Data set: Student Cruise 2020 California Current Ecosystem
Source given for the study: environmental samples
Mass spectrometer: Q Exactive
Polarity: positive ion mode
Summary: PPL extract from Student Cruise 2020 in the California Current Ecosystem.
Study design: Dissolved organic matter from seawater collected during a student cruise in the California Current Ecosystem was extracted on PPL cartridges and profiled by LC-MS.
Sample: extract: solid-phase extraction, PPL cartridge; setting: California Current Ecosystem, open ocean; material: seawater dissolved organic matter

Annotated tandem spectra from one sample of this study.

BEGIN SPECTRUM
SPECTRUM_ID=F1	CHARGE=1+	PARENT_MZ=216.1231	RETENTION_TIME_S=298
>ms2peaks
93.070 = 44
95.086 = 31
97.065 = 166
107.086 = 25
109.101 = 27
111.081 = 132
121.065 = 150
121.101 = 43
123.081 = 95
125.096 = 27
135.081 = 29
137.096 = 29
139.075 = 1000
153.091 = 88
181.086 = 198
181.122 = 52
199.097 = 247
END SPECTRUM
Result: Ion formula C10H18NO4+; adduct and structure open.
Peak formulas, by exact mass: 199.097 = C10H15O4+ (NH3 lost); 181.086 = C10H13O3+ (H2O + NH3 lost); 153.091 = C9H13O2+ (CH5NO2 lost); 121.065 = C8H9O+ (C2H9NO3 lost); 111.081 = C7H11O+; 97.065 = C6H9O+; 93.070 = C7H9+

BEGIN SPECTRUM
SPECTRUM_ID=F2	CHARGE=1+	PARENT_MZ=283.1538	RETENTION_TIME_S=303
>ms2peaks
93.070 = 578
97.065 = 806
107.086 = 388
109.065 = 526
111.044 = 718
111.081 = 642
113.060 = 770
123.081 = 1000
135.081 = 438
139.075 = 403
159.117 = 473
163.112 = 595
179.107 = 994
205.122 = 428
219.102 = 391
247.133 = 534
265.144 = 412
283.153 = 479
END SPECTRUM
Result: Ion formula C15H23O5+; adduct and structure open.
Peak formulas, by exact mass: 283.153 = C15H23O5+ precursor; 265.144 = C15H21O4+ (H2O lost); 247.133 = C15H19O3+ (2 H2O lost); 219.102 = C13H15O3+ (C2H8O2 lost); 205.122 = C13H17O2+ (C2H6O3 lost); 179.107 = C11H15O2+; 163.112 = C11H15O+; 159.117 = C12H15+; 135.081 = C9H11O+; 113.060 = C6H9O2+; 111.081 = C7H11O+; 111.044 = C6H7O2+; 109.065 = C7H9O+; 107.086 = C8H11+; 97.065 = C6H9O+; 93.070 = C7H9+

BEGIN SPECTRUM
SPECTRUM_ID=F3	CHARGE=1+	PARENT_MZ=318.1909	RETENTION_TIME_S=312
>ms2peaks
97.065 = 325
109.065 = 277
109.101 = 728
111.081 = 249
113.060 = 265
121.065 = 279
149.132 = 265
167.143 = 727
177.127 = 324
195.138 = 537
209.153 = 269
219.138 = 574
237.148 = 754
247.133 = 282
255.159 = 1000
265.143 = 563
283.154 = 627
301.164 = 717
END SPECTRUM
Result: Ion C15H28NO6+, likely [M+NH4]+ of C15H24O6; structure open.
Peak formulas, by exact mass: 265.143 = C15H21O4+ (2 H2O + NH3 lost); 255.159 = C14H23O4+ (CH5NO2 lost); 247.133 = C15H19O3+ (H9NO3 lost); 237.148 = C14H21O3+ (CH7NO3 lost); 219.138 = C14H19O2+ (CH9NO4 lost); 209.153 = C13H21O2+; 195.138 = C12H19O2+; 177.127 = C12H17O+; 167.143 = C11H19O+; 149.132 = C11H17+; 121.065 = C8H9O+; 113.060 = C6H9O2+; 111.081 = C7H11O+; 109.101 = C8H13+; 109.065 = C7H9O+; 97.065 = C6H9O+
